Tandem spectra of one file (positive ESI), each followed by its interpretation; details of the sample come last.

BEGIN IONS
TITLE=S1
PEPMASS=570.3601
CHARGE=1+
104.108 270 C5H14NO+
125.001 53 C2H6O4P+
184.075 999
185.079 64
552.346 44 C30H51NO6P+ (H2O lost)
570.360 235 C30H53NO7P+ (precursor)
END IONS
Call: Lipid: LPC 22:5 (C30H52NO7P, [M+H]+). Double-bond position and branching are not determined. tR 6.7 min.

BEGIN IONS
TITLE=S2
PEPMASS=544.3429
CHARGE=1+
86.098 55 C5H12N+
104.108 429 C5H14NO+
146.983 163
184.076 45
339.293 150 C21H39O3+
340.296 40
485.269 999 C23H43NaO7P+ (C3H9N lost)
486.273 267
487.275 45
504.350 55 C26H51NO6P+ (HNaO lost)
544.343 186
END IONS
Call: Ion C26H52NNaO7P+, likely [M+Na]+ of C26H52NO7P; structure open. Likely class: Glycerophospholipids. Estimated probability 0.99. tR 6.8 min.

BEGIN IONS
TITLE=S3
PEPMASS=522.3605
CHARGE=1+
86.097 52 C5H12N+
104.108 254 C5H14NO+
125.001 65 C2H6O4P+
184.075 999
185.078 60
522.360 179 C26H53NO7P+ (precursor)
END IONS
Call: Composition C26H53NO7P+; not identified further. Estimated probability 1.00. tR 6.8 min.

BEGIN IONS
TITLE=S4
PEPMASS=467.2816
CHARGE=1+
85.102 46 C6H13+
95.085 53 C7H11+
98.985 222 H4O4P+
109.101 50 C8H13+
155.012 999
156.016 65
239.238 56 C16H31O+
313.277 747 C19H37O3+
314.280 176
END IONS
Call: Composition C22H44O8P+; not identified further. Likely class: Glycerophospholipids. Estimated probability 0.95. tR 6.8 min.

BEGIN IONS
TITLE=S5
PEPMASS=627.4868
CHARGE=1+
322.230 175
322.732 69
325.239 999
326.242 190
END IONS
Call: Composition C34H68NaO8+; not identified further. Likely class: Glycerolipids. Estimated probability 0.99. tR 7.3 min.

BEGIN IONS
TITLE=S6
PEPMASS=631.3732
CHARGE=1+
127.042 26
184.076 39
185.047 70 C8H9O5+
203.055 288
270.320 89
271.320 43
283.266 30 C18H35O2+
451.309 366 C24H44NaO6+
452.313 92
469.319 579
470.325 213
471.327 29
513.298 45 C23H45O12+
573.377 25
631.374 999 C30H56NaO12+ (precursor)
END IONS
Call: Ion C30H56NaO12+, likely [M+Na]+ of C30H56O12; structure open. Estimated probability 0.96. tR 7.4 min.

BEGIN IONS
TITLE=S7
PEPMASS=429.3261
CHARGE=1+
67.054 61 C5H7+
71.086 258 C5H11+
81.069 174 C6H9+
83.086 154 C6H11+
85.102 332 C6H13+
86.107 68
95.087 731 C7H11+
97.030 999 C5H5O2+
97.103 257 C7H13+
98.032 80
99.045 66 C5H7O2+
99.119 58 C7H15+
109.103 480 C8H13+
111.119 162 C8H15+
123.118 238 C9H15+
127.041 203 C6H7O3+
137.134 177 C10H17+
151.152 130
249.260 150 C18H33+
267.272 903 C18H35O+
268.279 179
429.324 680 C24H45O6+ (precursor)
END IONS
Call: Composition C24H45O6+; not identified further. Estimated probability 0.97. tR 7.5 min.

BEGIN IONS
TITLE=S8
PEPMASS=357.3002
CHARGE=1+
81.069 366 C6H9+
83.086 148 C6H11+
95.086 604 C7H11+
97.101 197 C7H13+
107.084 194 C8H11+
109.101 244 C8H13+
121.101 138 C9H13+
123.117 457 C9H15+
133.102 130 C10H13+
137.132 192 C10H17+
141.128 999 C9H17O+
147.118 222 C11H15+
155.143 624 C10H19O+
161.134 130 C12H17+
235.241 133 C17H31+
245.227 277 C18H29+
253.253 380 C17H33O+
263.237 204 C18H31O+ (C3H10O3 lost)
281.247 150 C18H33O2+ (C3H8O2 lost)
299.260 183 C18H35O3+ (C3H6O lost)
339.292 531 C21H39O3+ (H2O lost)
355.283 180
END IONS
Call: Ion C21H41O4+, likely [M+H]+ of C21H40O4; structure open. Estimated probability 0.87. tR 7.8 min.

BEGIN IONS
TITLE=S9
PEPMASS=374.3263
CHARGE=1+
71.086 101 C5H11+
81.070 126 C6H9+
83.086 142 C6H11+
85.102 226 C6H13+
95.086 360 C7H11+
97.103 83 C7H13+
109.101 274 C8H13+
111.117 90 C8H15+
123.117 119 C9H15+
135.117 84 C10H15+
137.132 165 C10H17+
149.132 86 C11H17+
155.144 999 C10H19O+
156.147 132
235.243 117
245.228 176 C18H29+
253.252 393 C17H33O+
263.238 205 C18H31O+
281.248 201 C18H33O2+ (C3H11NO2 lost)
299.259 207 C18H35O3+ (C3H9NO lost)
339.289 680 C21H39O3+ (H2O + NH3 lost)
340.294 109
END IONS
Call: Ion C21H44NO4+, likely [M+NH4]+ of C21H40O4; structure open. Estimated probability 0.94. tR 7.8 min.

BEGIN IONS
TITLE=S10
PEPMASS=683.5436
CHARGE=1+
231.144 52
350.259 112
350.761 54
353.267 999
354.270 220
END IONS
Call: Composition C38H76NaO8+; not identified further. Estimated probability 0.99. tR 8.0 min.

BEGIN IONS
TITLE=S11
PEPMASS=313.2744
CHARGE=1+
67.055 48 C5H7+
71.085 88 C5H11+
79.055 25 C6H7+
81.070 149 C6H9+
83.086 98 C6H11+
85.101 160 C6H13+
89.060 68
95.086 346 C7H11+
97.101 52 C7H13+
103.075 57 C5H11O2+
109.101 242 C8H13+
123.118 62 C9H15+
126.039 50
135.117 29 C10H15+
137.134 50 C10H17+
145.123 25 C8H17O2+
173.154 24 C10H21O2+
239.237 70 C16H31O+ (C3H6O2 lost)
257.248 180 C16H33O2+ (C3H4O lost)
258.250 26
275.257 46 C16H35O3+ (C3H2 lost)
313.274 999 C19H37O3+ (precursor)
END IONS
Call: Composition C19H37O3+; not identified further. Estimated probability 1.00. tR 8.1 min.

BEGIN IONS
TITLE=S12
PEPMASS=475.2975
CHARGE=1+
251.047 943 C12H12O4P+
252.050 115
307.110 999 C16H20O4P+
308.113 168
363.173 916 C20H28O4P+
364.176 205
365.178 41
419.237 86 C24H36O4P+ (C4H8 lost)
END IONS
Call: Ion C28H44O4P+, likely [M+H]+ of C28H43O4P; structure open. Estimated probability 0.97. tR 8.1 min.
Ranked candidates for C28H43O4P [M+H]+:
bis(2,4-ditert-butylphenyl) hydrogen phosphate, CC(C)(C)c1ccc(OP(=O)(O)Oc2ccc(C(C)(C)C)cc2C(C)(C)C)c(C(C)(C)C)c1 (0.58)
something else (0.42)

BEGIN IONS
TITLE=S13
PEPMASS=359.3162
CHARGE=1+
67.055 155 C5H7+
69.072 62 C5H9+
71.086 378 C5H11+
79.055 46
81.070 388 C6H9+
83.087 272 C6H11+
85.102 478 C6H13+
95.086 999 C7H11+
96.089 110
97.101 255 C7H13+
99.117 58 C7H15+
109.102 621 C8H13+
110.104 46
111.116 76 C8H15+
123.117 230 C9H15+
137.132 111 C10H17+
249.258 71 C18H33+
267.270 246 C18H35O+ (C3H8O3 lost)
268.274 57
285.280 129 C18H37O2+ (C3H6O2 lost)
341.305 547 C21H41O3+ (H2O lost)
342.312 94
END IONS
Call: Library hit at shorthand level: MG 18:0 | C21H42O4 | [M+H]+. Branching and the place of the chain on the backbone are not determined. Belongs to monoacylglycerol. tR 8.7 min.

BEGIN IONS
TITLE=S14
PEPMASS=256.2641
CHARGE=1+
67.054 17 C5H7+
69.072 65 C5H9+
70.066 110 C4H8N+
71.087 12 C5H11+
81.069 26 C6H9+
83.086 60 C6H11+
84.081 250 C5H10N+
85.104 13
95.088 35 C7H11+
96.081 13 C6H10N+
97.102 53 C7H13+
98.098 77 C6H12N+
112.113 34 C7H14N+
126.129 38 C8H16N+
154.161 19 C10H20N+
182.193 21 C12H24N+ (C4H10O lost)
210.224 15 C14H28N+ (C2H6O lost)
224.238 15 C15H30N+ (CH4O lost)
236.239 22
238.253 212 C16H32N+ (H2O lost)
239.259 19
256.264 999 C16H34NO+ (precursor)
END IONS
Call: Ion C16H34NO+, likely [M+H]+ of C16H33NO; structure open. Estimated probability 0.97. tR 8.8 min.

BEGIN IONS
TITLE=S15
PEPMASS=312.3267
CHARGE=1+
71.047 8
88.076 175 C4H10NO+
126.036 19
242.284 11 C16H36N+ (C4H6O lost)
270.282 9 C17H36NO+ (C3H6 lost)
310.312 50
312.327 999 C20H42NO+ (precursor)
END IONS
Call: Ion C20H42NO+, likely [M+H]+ of C20H41NO; structure open. Estimated probability 0.98. tR 9.0 min.
Ranked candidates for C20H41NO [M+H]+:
N-hexadecylbutanamide, CCCCCCCCCCCCCCCCNC(=O)CCC (0.15)
N-hexadecyl-2-methylpropanamide, CCCCCCCCCCCCCCCCNC(=O)C(C)C (0.06)
4-hexadecylmorpholine, CCCCCCCCCCCCCCCCN1CCOCC1 (0.04)
something else (0.75)

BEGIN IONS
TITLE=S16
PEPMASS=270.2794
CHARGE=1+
70.066 70 C4H8N+
83.087 77 C6H11+
84.081 121 C5H10N+
95.084 35
97.100 47
126.038 52
252.269 128 C17H34N+ (H2O lost)
270.279 999 C17H36NO+ (precursor)
END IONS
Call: Ion C17H36NO+, likely [M+H]+ of C17H35NO; structure open. Estimated probability 0.94. tR 9.1 min.
Ranked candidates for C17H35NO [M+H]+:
1-aminoheptadec-3-en-2-ol, CCCCCCCCCCCCCC=CC(O)CN (0.07)
N,N-dimethylpentadec-1-en-1-amine oxide, CCCCCCCCCCCCCC=C[N+](C)(C)[O-] (0.06)
3-(tetradec-1-enylamino)propan-1-ol, CCCCCCCCCCCCC=CNCCCO (0.03)
something else (0.84)

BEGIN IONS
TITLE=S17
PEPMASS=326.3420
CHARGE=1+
88.078 50
284.295 186 C18H38NO+ (C3H6 lost)
285.299 51
326.342 999 C21H44NO+ (precursor)
END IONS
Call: Composition C21H44NO+; not identified further. Estimated probability 0.96. tR 9.3 min.
Ranked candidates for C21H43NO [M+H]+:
16-methyl-N-propan-2-ylheptadecanamide, CC(C)CCCCCCCCCCCCCCC(=O)NC(C)C (0.23)
N-propan-2-yloctadecanamide, CCCCCCCCCCCCCCCCCC(=O)NC(C)C (0.15)
N-propyloctadecanamide, CCCCCCCCCCCCCCCCCC(=O)NCCC (0.04)
something else (0.58)

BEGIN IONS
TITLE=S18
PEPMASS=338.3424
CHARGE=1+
69.070 488 C5H9+
81.070 376 C6H9+
83.086 940 C6H11+
93.070 381 C7H9+
95.085 692 C7H11+
97.065 480 C6H9O+
97.101 999 C7H13+
100.076 639 C5H10NO+
107.086 492 C8H11+
109.101 460 C8H13+
111.080 573 C7H11O+
111.117 399 C8H15+
114.092 624 C6H12NO+
121.101 667 C9H13+
125.096 404 C8H13O+
128.107 477 C7H14NO+
135.117 884 C10H15+
139.112 422 C9H15O+
149.133 642 C11H17+
303.305 391 C22H39+ (H2O + NH3 lost)
321.316 354 C22H41O+ (NH3 lost)
338.342 772 C22H44NO+ (precursor)
END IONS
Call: Composition C22H44NO+; not identified further. Likely class: Fatty Acyls. Estimated probability 1.00. tR 9.3 min.

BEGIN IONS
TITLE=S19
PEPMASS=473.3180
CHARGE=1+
249.068 196 C13H14O3P+
305.131 500 C17H22O3P+
306.133 102
361.193 999 C21H30O3P+
362.197 251
417.256 199 C25H38O3P+ (C4H8 lost)
418.258 47
END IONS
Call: Ion C29H46O3P+, likely [M+H]+ of C29H45O3P; structure open. Estimated probability 0.94. tR 9.4 min.
Ranked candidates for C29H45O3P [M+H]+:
CC(C)(C)c1ccc(OP(C)(=O)Oc2ccc(C(C)(C)C)cc2C(C)(C)C)c(C(C)(C)C)c1 (0.25)
bis(2,4-ditert-butylphenyl) methyl phosphite, COP(Oc1ccc(C(C)(C)C)cc1C(C)(C)C)Oc1ccc(C(C)(C)C)cc1C(C)(C)C (0.14)
Cc1cc(C(C)(C)C)c(OP(O)Oc2ccc(C(C)(C)C)cc2C(C)(C)C)c(C(C)(C)C)c1 (0.11)
something else (0.50)

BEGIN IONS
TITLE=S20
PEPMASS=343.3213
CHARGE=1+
67.055 102 C5H7+
69.070 131 C5H9+
71.086 300 C5H11+
81.070 385 C6H9+
83.085 228 C6H11+
85.102 572 C6H13+
93.071 70
95.086 999 C7H11+
97.101 241 C7H13+
103.075 114 C5H11O2+
109.101 705 C8H13+
111.118 127 C8H15+
121.102 67 C9H13+
123.117 273 C9H15+
137.133 184 C10H17+
151.148 88 C11H19+
249.257 71 C18H33+ (C3H10O3 lost)
267.267 244 C18H35O+ (C3H8O2 lost)
285.280 730 C18H37O2+ (C3H6O lost)
286.283 112
303.289 178
325.310 402 C21H41O2+ (H2O lost)
END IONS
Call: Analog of MG 18:0; mass difference -15.9949, -O. That gives C21H42O3 ([M+H]+). The scaffold is a hypothesis. tR 9.4 min.

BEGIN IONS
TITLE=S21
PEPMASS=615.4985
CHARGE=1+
81.070 74 C6H9+
95.085 115 C7H11+
109.101 130 C8H13+
121.101 65 C9H13+
123.117 72 C9H15+
135.118 96 C10H15+
147.118 82 C11H15+
149.132 95 C11H17+
159.118 57 C12H15+
161.132 70 C12H17+
163.147 64
259.205 76 C18H27O+
261.222 178 C18H29O+
263.236 75 C18H31O+
335.259 338 C21H35O3+
337.274 301 C21H37O3+
338.279 70
523.450 79 C36H59O2+ (C3H8O3 lost)
541.463 67 C36H61O3+ (C3H6O2 lost)
597.487 204 C39H65O4+ (H2O lost)
598.490 97
615.500 999 C39H67O5+ (precursor)
END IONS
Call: Tentative composition C39H67O5+. tR 9.5 min.

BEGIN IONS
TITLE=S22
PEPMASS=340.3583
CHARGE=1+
88.076 110 C4H10NO+
89.079 6
126.039 6
270.316 9 C18H40N+ (C4H6O lost)
338.341 14
340.358 999 C22H46NO+ (precursor)
END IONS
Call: Ion C22H46NO+, likely [M+H]+ of C22H45NO; structure open. Estimated probability 0.98. tR 9.6 min.
Ranked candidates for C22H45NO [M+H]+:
N-octadecylbutanamide, CCCCCCCCCCCCCCCCCCNC(=O)CCC (0.11)
4-octadecylmorpholine, CCCCCCCCCCCCCCCCCCN1CCOCC1 (0.06)
2-methyl-N-octadecylpropanamide, CCCCCCCCCCCCCCCCCCNC(=O)C(C)C (0.03)
something else (0.80)

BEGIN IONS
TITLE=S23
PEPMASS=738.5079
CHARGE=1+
263.237 61 C18H31O+
304.264 52 C20H34NO+
306.277 48
337.273 47 C21H37O3+
597.489 999
598.492 440
599.494 96
END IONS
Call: Level 3: PE 36:5 | C41H72NO8P | [M+H]+. tR 9.7 min.

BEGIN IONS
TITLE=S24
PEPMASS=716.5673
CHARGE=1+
264.269 99 C18H34N+
272.259 105 C16H34NO2+
282.280 207 C18H36NO+
283.284 42
518.495 61 C34H64NO2+
536.504 999 C34H66NO3+
537.508 378
538.511 72
554.515 323 C34H68NO4+
555.517 119
END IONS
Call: Ion C40H78NO9+, likely [M+H]+ of C40H77NO9; structure open. Likely class: Sphingolipids. Estimated probability 0.99. tR 9.7 min.

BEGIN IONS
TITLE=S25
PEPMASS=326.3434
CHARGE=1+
88.075 36 C4H10NO+
102.092 34 C5H12NO+
256.263 106 C16H34NO+ (C5H10 lost)
270.285 25
308.333 80 C21H42N+ (H2O lost)
326.342 999 C21H44NO+ (precursor)
END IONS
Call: Ion C21H44NO+, likely [M+H]+ of C21H43NO; structure open. Estimated probability 0.82. tR 10.0 min.
Ranked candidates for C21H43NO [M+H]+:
N-(3-methylbutyl)hexadecanamide, CCCCCCCCCCCCCCCC(=O)NCCC(C)C (0.43)
amylamine-C16:0, CCCCCCCCCCCCCCCC(=O)NCCCCC (0.21)
something else (0.36)

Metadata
Source given for the study: food metagenome
Mass spectrometer: maXis
Preparation in this study: Foods extracted in ethanol; C18 reversed-phase UHPLC on a Bruker maXis Impact, positive polarity LC-MS/MS.
Study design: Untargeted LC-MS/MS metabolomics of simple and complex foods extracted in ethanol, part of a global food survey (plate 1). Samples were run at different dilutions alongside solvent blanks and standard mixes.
This injection: method: C18 RP-UHPLC, positive mode, maXis Impact; material: food; dose: 1x dilution; extract: ethanol
Data set: FOOD Project - Plate 1
